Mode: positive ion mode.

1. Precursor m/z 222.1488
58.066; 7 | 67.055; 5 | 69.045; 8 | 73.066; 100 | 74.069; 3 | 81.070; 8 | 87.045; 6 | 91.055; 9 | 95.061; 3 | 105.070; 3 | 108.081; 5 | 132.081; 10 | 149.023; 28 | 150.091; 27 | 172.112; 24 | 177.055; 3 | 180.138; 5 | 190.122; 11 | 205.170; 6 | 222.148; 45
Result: The ion is C13H20NO2+. Estimated probability 0.95. Elutes at 615 s.
Peak formulas, by exact mass: 58.066 = C3H8N+; 67.055 = C5H7+; 73.066 = C4H9O+; 81.070 = C6H9+; 87.045 = C4H7O2+; 91.055 = C7H7+; 108.081 = C7H10N+; 132.081 = C9H10N+ (C4H10O2 lost); 150.091 = C9H12NO+ (C4H8O lost); 172.112 = C12H14N+ (CH6O2 lost); 180.138 = C11H18NO+ (C2H2O lost); 190.122 = C12H16NO+ (CH4O lost); 222.148 = C13H20NO2+ precursor

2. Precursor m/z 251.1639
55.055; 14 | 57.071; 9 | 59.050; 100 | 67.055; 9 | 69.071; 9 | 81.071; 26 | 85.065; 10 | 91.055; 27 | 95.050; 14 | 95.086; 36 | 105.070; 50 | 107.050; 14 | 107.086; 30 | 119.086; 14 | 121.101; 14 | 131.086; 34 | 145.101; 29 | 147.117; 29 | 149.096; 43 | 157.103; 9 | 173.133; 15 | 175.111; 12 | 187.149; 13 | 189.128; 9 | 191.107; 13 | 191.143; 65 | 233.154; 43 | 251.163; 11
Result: The ion is C15H23O3+. Estimated probability 1.00. Elutes at 611 s.
Peak formulas, by exact mass: 55.055 = C4H7+; 57.071 = C4H9+; 59.050 = C3H7O+; 67.055 = C5H7+; 69.071 = C5H9+; 81.071 = C6H9+; 85.065 = C5H9O+; 91.055 = C7H7+; 95.050 = C6H7O+; 95.086 = C7H11+; 105.070 = C8H9+; 107.050 = C7H7O+; 107.086 = C8H11+; 119.086 = C9H11+; 121.101 = C9H13+; 131.086 = C10H11+; 145.101 = C11H13+; 147.117 = C11H15+; 149.096 = C10H13O+; 173.133 = C13H17+ (C2H6O3 lost); 187.149 = C14H19+ (CH2O2 + H2O lost); 189.128 = C13H17O+ (C2H6O2 lost); 191.107 = C12H15O2+ (C3H8O lost); 191.143 = C13H19O+ (C2H4O2 lost); 233.154 = C15H21O2+ (H2O lost); 251.163 = C15H23O3+ precursor

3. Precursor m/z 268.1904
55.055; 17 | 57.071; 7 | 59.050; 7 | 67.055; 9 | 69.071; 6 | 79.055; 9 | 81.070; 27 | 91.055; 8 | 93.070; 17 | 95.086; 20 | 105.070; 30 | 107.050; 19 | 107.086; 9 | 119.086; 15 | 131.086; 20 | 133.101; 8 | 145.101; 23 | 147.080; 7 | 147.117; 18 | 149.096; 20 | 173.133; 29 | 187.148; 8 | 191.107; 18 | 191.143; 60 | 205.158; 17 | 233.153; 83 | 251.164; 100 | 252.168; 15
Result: Likely formula C15H22O3 ([M+NH4]+, ion C15H26NO3+). Estimated probability 0.99. Elutes at 612 s.
Peak formulas, by exact mass: 55.055 = C4H7+; 57.071 = C4H9+; 59.050 = C3H7O+; 67.055 = C5H7+; 69.071 = C5H9+; 79.055 = C6H7+; 81.070 = C6H9+; 91.055 = C7H7+; 93.070 = C7H9+; 95.086 = C7H11+; 105.070 = C8H9+; 107.050 = C7H7O+; 107.086 = C8H11+; 119.086 = C9H11+; 131.086 = C10H11+; 133.101 = C10H13+; 145.101 = C11H13+; 147.080 = C10H11O+; 147.117 = C11H15+; 149.096 = C10H13O+; 173.133 = C13H17+ (C2H9NO3 lost); 187.148 = C14H19+ (CH7NO3 lost); 191.107 = C12H15O2+ (C3H11NO lost); 191.143 = C13H19O+ (C2H7NO2 lost); 205.158 = C14H21O+ (CH5NO2 lost); 251.164 = C15H23O3+ (NH3 lost)

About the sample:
Organism listed for the study: Water
Study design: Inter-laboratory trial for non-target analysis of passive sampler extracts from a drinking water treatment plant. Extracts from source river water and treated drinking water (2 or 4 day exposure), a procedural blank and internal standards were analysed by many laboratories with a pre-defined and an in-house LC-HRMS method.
Sample metadata: method: pre-defined method, reversed-phase LC-HRMS; material: river water passive sampler extract
Tags: Network
